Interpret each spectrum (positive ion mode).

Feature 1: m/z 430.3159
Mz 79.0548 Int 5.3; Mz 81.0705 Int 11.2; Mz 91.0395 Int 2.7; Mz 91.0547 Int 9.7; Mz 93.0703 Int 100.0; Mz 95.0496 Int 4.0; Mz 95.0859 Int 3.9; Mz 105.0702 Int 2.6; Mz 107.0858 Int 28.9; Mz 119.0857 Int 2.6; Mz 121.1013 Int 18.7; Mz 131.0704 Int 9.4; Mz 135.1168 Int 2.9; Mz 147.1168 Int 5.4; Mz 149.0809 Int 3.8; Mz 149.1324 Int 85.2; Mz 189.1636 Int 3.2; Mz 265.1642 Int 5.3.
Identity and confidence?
Likely formula C23H40O6 ([M+NH4]+, ion C23H44NO6+). Confidence 0.97. It comes off at 658 s.
Peaks:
79.0548 C6H7+
81.0705 C6H9+
91.0547 C7H7+
93.0703 C7H9+
95.0496 C6H7O+
107.0858 C8H11+
121.1013 C9H13+
131.0704 C6H11O3+
147.1168 C11H15+
149.1324 C11H17+
265.1642 C12H25O6+

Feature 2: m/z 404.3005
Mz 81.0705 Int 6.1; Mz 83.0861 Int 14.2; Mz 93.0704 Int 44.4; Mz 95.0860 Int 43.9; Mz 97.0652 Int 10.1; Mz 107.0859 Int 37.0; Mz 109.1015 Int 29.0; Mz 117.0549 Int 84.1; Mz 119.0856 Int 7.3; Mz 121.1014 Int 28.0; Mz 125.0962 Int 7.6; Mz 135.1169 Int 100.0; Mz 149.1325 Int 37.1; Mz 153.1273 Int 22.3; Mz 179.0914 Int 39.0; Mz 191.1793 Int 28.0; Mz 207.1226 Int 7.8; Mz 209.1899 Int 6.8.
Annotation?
Likely formula C21H38O6 ([M+NH4]+, ion C21H42NO6+). Confidence 0.98. It comes off at 619 s.
Peaks:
81.0705 C6H9+
83.0861 C6H11+
93.0704 C7H9+
95.0860 C7H11+
97.0652 C6H9O+
107.0859 C8H11+
109.1015 C8H13+
117.0549 C5H9O3+
119.0856 C9H11+
121.1014 C9H13+
125.0962 C8H13O+
135.1169 C10H15+
149.1325 C11H17+
153.1273 C10H17O+
179.0914 C7H15O5+
191.1793 C14H23+
207.1226 C9H19O5+
209.1899 C14H25O+

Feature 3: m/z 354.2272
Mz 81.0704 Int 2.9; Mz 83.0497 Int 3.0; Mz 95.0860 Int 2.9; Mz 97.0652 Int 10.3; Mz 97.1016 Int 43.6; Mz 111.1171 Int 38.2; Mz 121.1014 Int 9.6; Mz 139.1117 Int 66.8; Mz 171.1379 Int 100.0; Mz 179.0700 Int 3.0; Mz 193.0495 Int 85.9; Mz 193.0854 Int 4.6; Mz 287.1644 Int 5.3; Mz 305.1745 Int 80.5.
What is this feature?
Composition C19H32NO5+; not identified further. Confidence 0.99. It comes off at 621 s.
Peaks:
97.0652 C6H9O+
97.1016 C7H13+
111.1171 C8H15+
121.1014 C9H13+
139.1117 C9H15O+
171.1379 C10H19O2+
193.0495 C10H9O4+
193.0854 C11H13O3+
287.1644 C18H23O3+ (CH9NO2 lost)
305.1745 C18H25O4+ (CH7NO lost)

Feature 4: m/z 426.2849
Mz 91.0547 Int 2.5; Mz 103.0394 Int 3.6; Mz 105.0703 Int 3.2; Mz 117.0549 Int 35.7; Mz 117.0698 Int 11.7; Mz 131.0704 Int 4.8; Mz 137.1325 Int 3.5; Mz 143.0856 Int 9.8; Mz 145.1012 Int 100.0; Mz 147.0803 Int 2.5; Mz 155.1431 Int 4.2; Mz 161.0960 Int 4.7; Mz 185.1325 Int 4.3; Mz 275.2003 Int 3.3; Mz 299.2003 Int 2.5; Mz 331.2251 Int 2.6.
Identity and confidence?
Composition C23H40NO6+; not identified further. Confidence 0.97. It comes off at 627 s.
Peaks:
117.0549 C5H9O3+
117.0698 C9H9+
131.0704 C6H11O3+
143.0856 C11H11+
145.1012 C11H13+
155.1431 C10H19O+
161.0960 C11H13O+
185.1325 C14H17+

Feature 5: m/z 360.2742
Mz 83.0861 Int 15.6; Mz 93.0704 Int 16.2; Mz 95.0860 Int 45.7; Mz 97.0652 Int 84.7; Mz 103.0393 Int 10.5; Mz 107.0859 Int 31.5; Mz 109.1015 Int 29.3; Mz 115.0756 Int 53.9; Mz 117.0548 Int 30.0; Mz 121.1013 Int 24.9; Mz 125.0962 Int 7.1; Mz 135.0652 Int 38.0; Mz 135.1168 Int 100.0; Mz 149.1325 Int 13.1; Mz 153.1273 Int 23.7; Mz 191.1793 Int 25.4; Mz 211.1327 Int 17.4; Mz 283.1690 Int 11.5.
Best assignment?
Likely formula C19H34O5 ([M+NH4]+, ion C19H38NO5+). Confidence 0.97. It comes off at 622 s.
Peaks:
83.0861 C6H11+
93.0704 C7H9+
95.0860 C7H11+
97.0652 C6H9O+
103.0393 C4H7O3+
107.0859 C8H11+
109.1015 C8H13+
115.0756 C6H11O2+
117.0548 C5H9O3+
121.1013 C9H13+
125.0962 C8H13O+
135.0652 C5H11O4+
135.1168 C10H15+
149.1325 C11H17+
153.1273 C10H17O+
191.1793 C14H23+

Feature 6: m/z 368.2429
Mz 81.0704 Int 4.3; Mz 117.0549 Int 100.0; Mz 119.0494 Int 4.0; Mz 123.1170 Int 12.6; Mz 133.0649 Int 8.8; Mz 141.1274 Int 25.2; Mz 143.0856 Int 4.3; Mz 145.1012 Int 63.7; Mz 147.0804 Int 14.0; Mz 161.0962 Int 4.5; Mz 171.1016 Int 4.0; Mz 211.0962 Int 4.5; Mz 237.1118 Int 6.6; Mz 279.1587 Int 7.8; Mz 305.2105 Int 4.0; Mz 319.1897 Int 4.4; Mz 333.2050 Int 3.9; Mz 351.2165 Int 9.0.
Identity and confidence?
Likely formula C20H30O5 ([M+NH4]+, ion C20H34NO5+). Confidence 0.94. It comes off at 619 s.
Peaks:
81.0704 C6H9+
117.0549 C5H9O3+
119.0494 C8H7O+
123.1170 C9H15+
133.0649 C9H9O+
141.1274 C9H17O+
143.0856 C11H11+
145.1012 C11H13+
147.0804 C10H11O+
161.0962 C11H13O+
211.0962 C11H15O4+
237.1118 C13H17O4+
279.1587 C16H23O4+ (C4H11NO lost)
319.1897 C19H27O4+ (CH7NO lost)
351.2165 C20H31O5+ (NH3 lost)

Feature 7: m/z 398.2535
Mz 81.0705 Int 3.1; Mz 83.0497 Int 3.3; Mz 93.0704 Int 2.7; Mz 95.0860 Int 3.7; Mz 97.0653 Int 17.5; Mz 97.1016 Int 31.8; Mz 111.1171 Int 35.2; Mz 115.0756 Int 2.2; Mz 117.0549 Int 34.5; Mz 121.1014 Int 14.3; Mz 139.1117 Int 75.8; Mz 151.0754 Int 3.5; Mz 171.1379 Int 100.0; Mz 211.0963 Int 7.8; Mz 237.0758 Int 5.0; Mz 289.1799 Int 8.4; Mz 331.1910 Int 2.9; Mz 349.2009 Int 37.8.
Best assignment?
Likely formula C21H32O6 ([M+NH4]+, ion C21H36NO6+). Confidence 0.97. It comes off at 621 s.
Peaks:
97.0653 C6H9O+
97.1016 C7H13+
111.1171 C8H15+
117.0549 C5H9O3+
121.1014 C9H13+
139.1117 C9H15O+
171.1379 C10H19O2+
211.0963 C11H15O4+
289.1799 C18H25O3+
349.2009 C20H29O5+ (CH7NO lost)

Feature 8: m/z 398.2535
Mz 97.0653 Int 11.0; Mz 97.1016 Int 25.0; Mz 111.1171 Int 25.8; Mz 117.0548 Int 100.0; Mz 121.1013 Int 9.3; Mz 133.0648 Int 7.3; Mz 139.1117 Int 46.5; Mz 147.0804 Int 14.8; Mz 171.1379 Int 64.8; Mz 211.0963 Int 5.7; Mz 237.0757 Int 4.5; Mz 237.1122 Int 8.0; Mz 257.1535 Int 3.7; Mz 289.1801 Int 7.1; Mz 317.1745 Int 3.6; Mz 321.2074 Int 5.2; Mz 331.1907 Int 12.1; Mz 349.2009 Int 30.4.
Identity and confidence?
Likely formula C21H32O6 ([M+NH4]+, ion C21H36NO6+). Confidence 1.00. It comes off at 627 s.
Peaks:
97.0653 C6H9O+
97.1016 C7H13+
111.1171 C8H15+
117.0548 C5H9O3+
121.1013 C9H13+
133.0648 C9H9O+
139.1117 C9H15O+
147.0804 C10H11O+
171.1379 C10H19O2+
211.0963 C11H15O4+
237.1122 C13H17O4+
289.1801 C18H25O3+
331.1907 C20H27O4+ (CH9NO2 lost)
349.2009 C20H29O5+ (CH7NO lost)

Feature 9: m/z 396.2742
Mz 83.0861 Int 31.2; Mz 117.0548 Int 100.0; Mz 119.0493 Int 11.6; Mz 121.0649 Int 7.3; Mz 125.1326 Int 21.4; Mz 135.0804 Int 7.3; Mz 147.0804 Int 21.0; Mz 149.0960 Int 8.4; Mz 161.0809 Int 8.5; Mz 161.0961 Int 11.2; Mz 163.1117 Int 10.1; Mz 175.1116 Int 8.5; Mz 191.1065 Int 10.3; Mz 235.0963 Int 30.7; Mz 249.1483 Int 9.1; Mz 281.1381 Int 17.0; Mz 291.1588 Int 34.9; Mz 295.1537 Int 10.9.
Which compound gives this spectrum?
Likely formula C22H34O5 ([M+NH4]+, ion C22H38NO5+). Confidence 1.00. It comes off at 650 s.
Peaks:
83.0861 C6H11+
117.0548 C5H9O3+
119.0493 C8H7O+
121.0649 C8H9O+
125.1326 C9H17+
135.0804 C9H11O+
147.0804 C10H11O+
149.0960 C10H13O+
161.0809 C7H13O4+
161.0961 C11H13O+
163.1117 C11H15O+
175.1116 C12H15O+
191.1065 C12H15O2+
249.1483 C15H21O3+
281.1381 C15H21O5+
295.1537 C16H23O5+

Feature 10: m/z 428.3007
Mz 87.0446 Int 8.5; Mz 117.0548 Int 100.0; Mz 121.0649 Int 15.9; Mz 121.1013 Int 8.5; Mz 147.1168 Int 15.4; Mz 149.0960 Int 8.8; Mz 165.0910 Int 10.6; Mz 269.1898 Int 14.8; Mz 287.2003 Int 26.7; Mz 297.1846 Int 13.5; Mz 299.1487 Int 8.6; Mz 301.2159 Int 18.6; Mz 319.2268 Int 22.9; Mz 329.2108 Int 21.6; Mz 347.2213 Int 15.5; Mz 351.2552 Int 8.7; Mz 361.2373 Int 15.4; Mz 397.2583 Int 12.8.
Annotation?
Likely formula C23H38O6 ([M+NH4]+, ion C23H42NO6+). Confidence 0.97. It comes off at 647 s.
Peaks:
87.0446 C4H7O2+
117.0548 C5H9O3+
121.0649 C8H9O+
121.1013 C9H13+
147.1168 C11H15+
149.0960 C10H13O+
165.0910 C10H13O2+
297.1846 C20H25O2+
299.1487 C15H23O6+
301.2159 C20H29O2+
319.2268 C20H31O3+
329.2108 C21H29O3+ (C2H13NO3 lost)
347.2213 C21H31O4+ (C2H11NO2 lost)
361.2373 C22H33O4+ (CH9NO2 lost)
397.2583 C22H37O6+ (CH5N lost)

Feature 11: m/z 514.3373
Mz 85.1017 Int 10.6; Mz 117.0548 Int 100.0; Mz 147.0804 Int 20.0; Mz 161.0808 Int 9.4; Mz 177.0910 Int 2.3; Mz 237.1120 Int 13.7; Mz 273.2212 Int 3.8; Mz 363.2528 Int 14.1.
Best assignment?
Composition C27H48NO8+; not identified further. Confidence 0.99. It comes off at 660 s.
Peaks:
85.1017 C6H13+
117.0548 C5H9O3+
147.0804 C10H11O+
161.0808 C7H13O4+
237.1120 C13H17O4+
363.2528 C22H35O4+

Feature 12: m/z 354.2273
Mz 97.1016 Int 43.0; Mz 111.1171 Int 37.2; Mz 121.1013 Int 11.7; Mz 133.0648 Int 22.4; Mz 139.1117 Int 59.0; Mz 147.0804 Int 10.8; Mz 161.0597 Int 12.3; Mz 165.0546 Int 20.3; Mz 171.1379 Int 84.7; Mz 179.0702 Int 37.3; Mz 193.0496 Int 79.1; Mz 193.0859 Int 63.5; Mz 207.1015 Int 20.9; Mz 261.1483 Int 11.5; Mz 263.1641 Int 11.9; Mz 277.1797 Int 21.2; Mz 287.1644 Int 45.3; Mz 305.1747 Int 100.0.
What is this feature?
Composition C19H32NO5+; not identified further. Confidence 0.99. It comes off at 628 s.
Peaks:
97.1016 C7H13+
111.1171 C8H15+
121.1013 C9H13+
133.0648 C9H9O+
139.1117 C9H15O+
147.0804 C10H11O+
161.0597 C10H9O2+
165.0546 C9H9O3+
171.1379 C10H19O2+
179.0702 C10H11O3+
193.0496 C10H9O4+
193.0859 C11H13O3+
207.1015 C12H15O3+
261.1483 C16H21O3+ (C3H11NO2 lost)
263.1641 C16H23O3+ (C3H9NO2 lost)
277.1797 C17H25O3+ (C2H7NO2 lost)
287.1644 C18H23O3+ (CH9NO2 lost)
305.1747 C18H25O4+ (CH7NO lost)

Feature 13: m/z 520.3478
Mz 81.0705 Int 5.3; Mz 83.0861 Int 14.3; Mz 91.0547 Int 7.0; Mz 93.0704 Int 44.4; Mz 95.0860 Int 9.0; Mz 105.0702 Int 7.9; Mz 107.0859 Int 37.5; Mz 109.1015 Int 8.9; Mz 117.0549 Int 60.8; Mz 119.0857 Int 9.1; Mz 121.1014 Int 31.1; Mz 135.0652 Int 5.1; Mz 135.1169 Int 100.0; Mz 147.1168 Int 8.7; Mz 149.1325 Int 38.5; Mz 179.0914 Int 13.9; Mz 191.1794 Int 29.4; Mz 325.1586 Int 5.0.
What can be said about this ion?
Likely formula C26H46O9 ([M+NH4]+, ion C26H50NO9+). Confidence 0.93. It comes off at 644 s.
Peaks:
81.0705 C6H9+
83.0861 C6H11+
91.0547 C7H7+
93.0704 C7H9+
95.0860 C7H11+
105.0702 C8H9+
107.0859 C8H11+
109.1015 C8H13+
117.0549 C5H9O3+
119.0857 C9H11+
121.1014 C9H13+
135.0652 C5H11O4+
135.1169 C10H15+
147.1168 C11H15+
149.1325 C11H17+
179.0914 C7H15O5+
191.1794 C14H23+

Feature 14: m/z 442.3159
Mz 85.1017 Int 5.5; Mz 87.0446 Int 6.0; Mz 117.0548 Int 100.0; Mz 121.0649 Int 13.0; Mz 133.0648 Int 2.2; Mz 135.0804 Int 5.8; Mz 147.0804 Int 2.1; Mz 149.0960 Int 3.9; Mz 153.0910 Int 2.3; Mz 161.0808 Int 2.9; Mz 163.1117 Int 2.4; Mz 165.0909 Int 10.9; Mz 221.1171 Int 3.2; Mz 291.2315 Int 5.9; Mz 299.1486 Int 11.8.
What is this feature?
Composition C24H44NO6+; not identified further. Confidence 1.00. It comes off at 654 s.
Peaks:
85.1017 C6H13+
87.0446 C4H7O2+
117.0548 C5H9O3+
121.0649 C8H9O+
135.0804 C9H11O+
165.0909 C10H13O2+
291.2315 C19H31O2+
299.1486 C15H23O6+

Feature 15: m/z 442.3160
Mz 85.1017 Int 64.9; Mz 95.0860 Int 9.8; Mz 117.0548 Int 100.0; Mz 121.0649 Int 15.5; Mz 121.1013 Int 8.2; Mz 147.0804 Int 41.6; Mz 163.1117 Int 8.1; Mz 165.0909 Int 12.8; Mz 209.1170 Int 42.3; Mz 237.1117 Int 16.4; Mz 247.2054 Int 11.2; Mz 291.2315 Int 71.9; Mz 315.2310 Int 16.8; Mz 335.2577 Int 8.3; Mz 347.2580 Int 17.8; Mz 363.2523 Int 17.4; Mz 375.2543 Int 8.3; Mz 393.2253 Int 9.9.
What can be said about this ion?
Likely formula C24H40O6 ([M+NH4]+, ion C24H44NO6+). Confidence 0.95. It comes off at 638 s.
Peaks:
85.1017 C6H13+
95.0860 C7H11+
117.0548 C5H9O3+
121.0649 C8H9O+
121.1013 C9H13+
147.0804 C10H11O+
163.1117 C11H15O+
165.0909 C10H13O2+
209.1170 C12H17O3+
237.1117 C13H17O4+
247.2054 C17H27O+
291.2315 C19H31O2+
315.2310 C21H31O2+
335.2577 C21H35O3+
347.2580 C22H35O3+ (C2H9NO3 lost)
363.2523 C22H35O4+ (C2H9NO2 lost)
375.2543 C23H35O4+ (CH9NO2 lost)

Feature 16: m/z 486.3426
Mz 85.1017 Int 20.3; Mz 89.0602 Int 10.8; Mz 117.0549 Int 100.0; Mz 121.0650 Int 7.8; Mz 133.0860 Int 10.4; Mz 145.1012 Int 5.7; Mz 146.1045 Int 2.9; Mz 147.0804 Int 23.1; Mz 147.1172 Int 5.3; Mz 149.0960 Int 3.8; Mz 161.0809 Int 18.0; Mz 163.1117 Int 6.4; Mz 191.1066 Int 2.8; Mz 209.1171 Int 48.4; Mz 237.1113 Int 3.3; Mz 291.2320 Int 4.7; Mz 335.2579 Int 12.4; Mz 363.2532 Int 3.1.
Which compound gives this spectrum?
Likely formula C26H44O7 ([M+NH4]+, ion C26H48NO7+). Confidence 0.96. It comes off at 637 s.
Peaks:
85.1017 C6H13+
117.0549 C5H9O3+
121.0650 C8H9O+
145.1012 C11H13+
147.0804 C10H11O+
147.1172 C11H15+
161.0809 C7H13O4+
163.1117 C11H15O+
209.1171 C12H17O3+
291.2320 C19H31O2+
335.2579 C21H35O3+

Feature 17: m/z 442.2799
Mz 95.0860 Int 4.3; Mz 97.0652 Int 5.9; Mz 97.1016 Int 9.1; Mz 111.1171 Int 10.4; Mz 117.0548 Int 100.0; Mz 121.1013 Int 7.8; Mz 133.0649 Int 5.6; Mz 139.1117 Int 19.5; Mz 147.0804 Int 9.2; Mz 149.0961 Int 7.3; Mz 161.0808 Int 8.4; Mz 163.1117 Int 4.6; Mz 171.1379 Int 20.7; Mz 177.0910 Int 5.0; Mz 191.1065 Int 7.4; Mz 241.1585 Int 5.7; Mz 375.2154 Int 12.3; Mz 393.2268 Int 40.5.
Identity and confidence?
Likely formula C23H36O7 ([M+NH4]+, ion C23H40NO7+). Confidence 0.97. It comes off at 630 s.
Peaks:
95.0860 C7H11+
97.0652 C6H9O+
97.1016 C7H13+
111.1171 C8H15+
117.0548 C5H9O3+
121.1013 C9H13+
133.0649 C9H9O+
139.1117 C9H15O+
147.0804 C10H11O+
149.0961 C10H13O+
161.0808 C7H13O4+
163.1117 C11H15O+
171.1379 C10H19O2+
177.0910 C11H13O2+
191.1065 C12H15O2+
241.1585 C17H21O+
393.2268 C22H33O6+ (CH7NO lost)

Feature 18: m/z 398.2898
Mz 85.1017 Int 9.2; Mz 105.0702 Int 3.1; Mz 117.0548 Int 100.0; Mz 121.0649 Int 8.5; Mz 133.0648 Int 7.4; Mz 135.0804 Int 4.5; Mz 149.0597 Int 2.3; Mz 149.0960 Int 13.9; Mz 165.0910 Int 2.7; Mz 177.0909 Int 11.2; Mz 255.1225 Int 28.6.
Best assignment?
Composition C22H40NO5+; not identified further. Class: Phenol ethers. Confidence 1.00. It comes off at 654 s.
Peaks:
85.1017 C6H13+
117.0548 C5H9O3+
121.0649 C8H9O+
133.0648 C9H9O+
135.0804 C9H11O+
149.0960 C10H13O+
177.0909 C11H13O2+
255.1225 C13H19O5+

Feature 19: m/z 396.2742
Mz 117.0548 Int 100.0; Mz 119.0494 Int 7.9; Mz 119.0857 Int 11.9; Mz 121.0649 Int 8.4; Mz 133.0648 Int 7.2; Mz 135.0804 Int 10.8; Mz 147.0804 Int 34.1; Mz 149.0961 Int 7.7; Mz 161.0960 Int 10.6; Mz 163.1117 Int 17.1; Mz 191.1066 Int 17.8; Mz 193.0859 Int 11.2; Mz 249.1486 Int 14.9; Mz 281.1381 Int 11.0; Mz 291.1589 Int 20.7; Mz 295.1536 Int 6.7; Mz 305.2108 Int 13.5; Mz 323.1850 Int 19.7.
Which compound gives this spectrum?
Composition C22H38NO5+; not identified further. Confidence 1.00. It comes off at 645 s.
Peaks:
117.0548 C5H9O3+
119.0494 C8H7O+
119.0857 C9H11+
121.0649 C8H9O+
133.0648 C9H9O+
135.0804 C9H11O+
147.0804 C10H11O+
149.0961 C10H13O+
161.0960 C11H13O+
163.1117 C11H15O+
191.1066 C12H15O2+
193.0859 C11H13O3+
249.1486 C15H21O3+
281.1381 C15H21O5+
295.1536 C16H23O5+
305.2108 C19H29O3+ (C3H9NO2 lost)
323.1850 C18H27O5+ (C4H11N lost)

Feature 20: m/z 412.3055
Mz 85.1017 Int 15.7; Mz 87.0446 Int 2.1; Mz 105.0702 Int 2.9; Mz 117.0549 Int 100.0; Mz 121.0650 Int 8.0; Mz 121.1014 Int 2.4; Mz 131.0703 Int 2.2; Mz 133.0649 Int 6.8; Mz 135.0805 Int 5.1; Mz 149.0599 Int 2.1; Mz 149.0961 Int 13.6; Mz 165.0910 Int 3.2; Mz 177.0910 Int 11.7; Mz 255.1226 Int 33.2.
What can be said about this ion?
Composition C23H42NO5+; not identified further. Confidence 0.99. It comes off at 663 s.
Peaks:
85.1017 C6H13+
117.0549 C5H9O3+
121.0650 C8H9O+
133.0649 C9H9O+
135.0805 C9H11O+
149.0961 C10H13O+
177.0910 C11H13O2+
255.1226 C13H19O5+

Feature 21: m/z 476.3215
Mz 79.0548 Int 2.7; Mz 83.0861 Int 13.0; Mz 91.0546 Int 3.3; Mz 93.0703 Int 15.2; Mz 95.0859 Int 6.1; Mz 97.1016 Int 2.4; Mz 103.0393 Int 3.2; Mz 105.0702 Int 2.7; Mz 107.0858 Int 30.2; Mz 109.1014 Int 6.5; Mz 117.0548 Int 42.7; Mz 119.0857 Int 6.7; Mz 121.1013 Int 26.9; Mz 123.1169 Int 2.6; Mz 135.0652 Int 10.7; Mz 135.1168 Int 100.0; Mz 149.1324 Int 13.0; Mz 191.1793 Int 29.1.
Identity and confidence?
Likely formula C24H42O8 ([M+NH4]+, ion C24H46NO8+). Confidence 0.97. It comes off at 640 s.
Peaks:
83.0861 C6H11+
93.0703 C7H9+
95.0859 C7H11+
107.0858 C8H11+
109.1014 C8H13+
117.0548 C5H9O3+
119.0857 C9H11+
121.1013 C9H13+
135.0652 C5H11O4+
135.1168 C10H15+
149.1324 C11H17+
191.1793 C14H23+

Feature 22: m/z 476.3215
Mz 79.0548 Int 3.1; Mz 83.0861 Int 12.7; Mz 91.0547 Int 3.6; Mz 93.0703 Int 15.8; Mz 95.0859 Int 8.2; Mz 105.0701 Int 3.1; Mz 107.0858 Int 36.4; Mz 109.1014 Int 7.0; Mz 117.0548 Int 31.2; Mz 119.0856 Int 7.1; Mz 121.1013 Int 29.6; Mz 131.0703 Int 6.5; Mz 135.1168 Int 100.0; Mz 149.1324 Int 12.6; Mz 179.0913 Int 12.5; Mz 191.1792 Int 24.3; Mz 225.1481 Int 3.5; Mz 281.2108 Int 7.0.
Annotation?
Likely formula C24H42O8 ([M+NH4]+, ion C24H46NO8+). Confidence 0.97. It comes off at 633 s.
Peaks:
83.0861 C6H11+
93.0703 C7H9+
95.0859 C7H11+
107.0858 C8H11+
109.1014 C8H13+
117.0548 C5H9O3+
119.0856 C9H11+
121.1013 C9H13+
131.0703 C6H11O3+
135.1168 C10H15+
149.1324 C11H17+
179.0913 C7H15O5+
191.1792 C14H23+
281.2108 C17H29O3+

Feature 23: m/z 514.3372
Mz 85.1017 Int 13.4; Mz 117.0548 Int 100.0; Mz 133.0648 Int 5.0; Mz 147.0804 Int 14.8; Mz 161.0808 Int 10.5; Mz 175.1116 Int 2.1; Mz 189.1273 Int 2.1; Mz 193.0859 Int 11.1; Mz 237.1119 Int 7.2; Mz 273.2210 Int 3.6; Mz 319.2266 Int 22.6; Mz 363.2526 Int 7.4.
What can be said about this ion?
Composition C27H48NO8+; not identified further. Confidence 0.99. It comes off at 649 s.
Peaks:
85.1017 C6H13+
117.0548 C5H9O3+
133.0648 C9H9O+
147.0804 C10H11O+
161.0808 C7H13O4+
193.0859 C11H13O3+
237.1119 C13H17O4+
319.2266 C20H31O3+
363.2526 C22H35O4+

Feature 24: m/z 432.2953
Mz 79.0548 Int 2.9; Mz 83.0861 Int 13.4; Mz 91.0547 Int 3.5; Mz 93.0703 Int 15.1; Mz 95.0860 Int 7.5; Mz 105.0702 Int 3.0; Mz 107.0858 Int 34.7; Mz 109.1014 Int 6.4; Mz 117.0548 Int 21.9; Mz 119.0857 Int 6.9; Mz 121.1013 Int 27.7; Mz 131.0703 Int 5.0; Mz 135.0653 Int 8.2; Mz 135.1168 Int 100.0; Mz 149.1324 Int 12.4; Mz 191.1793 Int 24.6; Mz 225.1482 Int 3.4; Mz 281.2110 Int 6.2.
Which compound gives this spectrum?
Likely formula C22H38O7 ([M+NH4]+, ion C22H42NO7+). Confidence 0.98. It comes off at 642 s.
Peaks:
83.0861 C6H11+
93.0703 C7H9+
95.0860 C7H11+
107.0858 C8H11+
109.1014 C8H13+
117.0548 C5H9O3+
119.0857 C9H11+
121.1013 C9H13+
131.0703 C6H11O3+
135.0653 C5H11O4+
135.1168 C10H15+
149.1324 C11H17+
191.1793 C14H23+
281.2110 C17H29O3+

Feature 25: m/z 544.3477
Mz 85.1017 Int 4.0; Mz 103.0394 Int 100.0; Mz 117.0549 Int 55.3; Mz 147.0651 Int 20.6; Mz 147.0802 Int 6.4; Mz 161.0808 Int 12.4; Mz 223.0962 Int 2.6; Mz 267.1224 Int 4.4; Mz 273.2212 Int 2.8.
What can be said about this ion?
Likely formula C28H46O9 ([M+NH4]+, ion C28H50NO9+). Confidence 0.96. It comes off at 634 s.
Peaks:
85.1017 C6H13+
103.0394 C4H7O3+
117.0549 C5H9O3+
147.0651 C6H11O4+
147.0802 C10H11O+
161.0808 C7H13O4+
267.1224 C14H19O5+

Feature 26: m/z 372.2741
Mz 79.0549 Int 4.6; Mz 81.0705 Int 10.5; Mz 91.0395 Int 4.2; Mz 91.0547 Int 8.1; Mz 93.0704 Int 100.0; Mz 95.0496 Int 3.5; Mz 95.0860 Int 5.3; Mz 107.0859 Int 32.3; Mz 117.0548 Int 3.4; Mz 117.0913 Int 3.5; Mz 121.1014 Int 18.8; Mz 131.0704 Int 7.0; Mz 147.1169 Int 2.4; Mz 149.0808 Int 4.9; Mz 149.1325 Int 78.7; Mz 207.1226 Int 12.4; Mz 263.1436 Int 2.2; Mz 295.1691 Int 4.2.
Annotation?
Likely formula C20H34O5 ([M+NH4]+, ion C20H38NO5+). Confidence 0.95. It comes off at 640 s.
Peaks:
79.0549 C6H7+
81.0705 C6H9+
91.0395 C3H7O3+
91.0547 C7H7+
93.0704 C7H9+
95.0860 C7H11+
107.0859 C8H11+
121.1014 C9H13+
131.0704 C6H11O3+
149.0808 C6H13O4+
149.1325 C11H17+
207.1226 C9H19O5+

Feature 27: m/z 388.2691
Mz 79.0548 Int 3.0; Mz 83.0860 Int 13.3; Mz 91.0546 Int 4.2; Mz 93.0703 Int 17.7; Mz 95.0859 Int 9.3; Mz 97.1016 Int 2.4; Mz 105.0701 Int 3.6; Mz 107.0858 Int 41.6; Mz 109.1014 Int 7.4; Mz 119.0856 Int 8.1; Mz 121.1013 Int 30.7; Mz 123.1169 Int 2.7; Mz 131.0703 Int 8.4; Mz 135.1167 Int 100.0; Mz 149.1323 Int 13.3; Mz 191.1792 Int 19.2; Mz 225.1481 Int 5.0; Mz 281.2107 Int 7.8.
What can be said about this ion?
Likely formula C20H34O6 ([M+NH4]+, ion C20H38NO6+). Confidence 0.99. It comes off at 632 s.
Peaks:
83.0860 C6H11+
91.0546 C7H7+
93.0703 C7H9+
95.0859 C7H11+
107.0858 C8H11+
109.1014 C8H13+
119.0856 C9H11+
121.1013 C9H13+
131.0703 C6H11O3+
135.1167 C10H15+
149.1323 C11H17+
191.1792 C14H23+
225.1481 C13H21O3+
281.2107 C17H29O3+

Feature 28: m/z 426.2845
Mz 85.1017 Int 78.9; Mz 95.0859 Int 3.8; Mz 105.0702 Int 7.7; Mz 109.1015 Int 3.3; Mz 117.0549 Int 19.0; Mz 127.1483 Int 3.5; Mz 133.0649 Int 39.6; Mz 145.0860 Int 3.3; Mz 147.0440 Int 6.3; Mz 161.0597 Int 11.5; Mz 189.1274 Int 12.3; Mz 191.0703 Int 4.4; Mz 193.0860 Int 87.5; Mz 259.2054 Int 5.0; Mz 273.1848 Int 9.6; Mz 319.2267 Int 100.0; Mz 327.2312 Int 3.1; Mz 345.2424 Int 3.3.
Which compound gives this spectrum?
Likely formula C23H36O6 ([M+NH4]+, ion C23H40NO6+). Confidence 0.92. It comes off at 658 s.
Peaks:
85.1017 C6H13+
105.0702 C8H9+
117.0549 C5H9O3+
133.0649 C9H9O+
147.0440 C9H7O2+
161.0597 C10H9O2+
189.1274 C13H17O+
191.0703 C11H11O3+
193.0860 C11H13O3+
259.2054 C18H27O+
319.2267 C20H31O3+

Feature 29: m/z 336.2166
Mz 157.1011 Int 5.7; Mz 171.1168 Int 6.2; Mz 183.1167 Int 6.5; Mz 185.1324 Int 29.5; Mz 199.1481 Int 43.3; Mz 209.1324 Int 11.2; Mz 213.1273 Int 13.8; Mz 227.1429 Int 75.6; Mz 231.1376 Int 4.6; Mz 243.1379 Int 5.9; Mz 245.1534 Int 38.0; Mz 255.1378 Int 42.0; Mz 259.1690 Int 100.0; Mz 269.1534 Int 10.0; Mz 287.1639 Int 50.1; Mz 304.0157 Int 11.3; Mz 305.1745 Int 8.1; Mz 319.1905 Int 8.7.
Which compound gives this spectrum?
Composition C19H30NO4+; not identified further. Confidence 1.00. It comes off at 620 s.
Peaks:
157.1011 C12H13+
171.1168 C13H15+
183.1167 C14H15+
185.1324 C14H17+
199.1481 C15H19+
209.1324 C16H17+
227.1429 C16H19O+
231.1376 C15H19O2+
243.1379 C16H19O2+ (C3H11NO2 lost)
245.1534 C16H21O2+ (C3H9NO2 lost)
255.1378 C17H19O2+ (C2H11NO2 lost)
259.1690 C17H23O2+ (C2H7NO2 lost)
269.1534 C18H21O2+ (CH9NO2 lost)
287.1639 C18H23O3+ (CH7NO lost)
305.1745 C18H25O4+ (CH5N lost)
319.1905 C19H27O4+ (NH3 lost)

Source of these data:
Source given for the study: environmental samples
Acquired on: Q Exactive
Preparation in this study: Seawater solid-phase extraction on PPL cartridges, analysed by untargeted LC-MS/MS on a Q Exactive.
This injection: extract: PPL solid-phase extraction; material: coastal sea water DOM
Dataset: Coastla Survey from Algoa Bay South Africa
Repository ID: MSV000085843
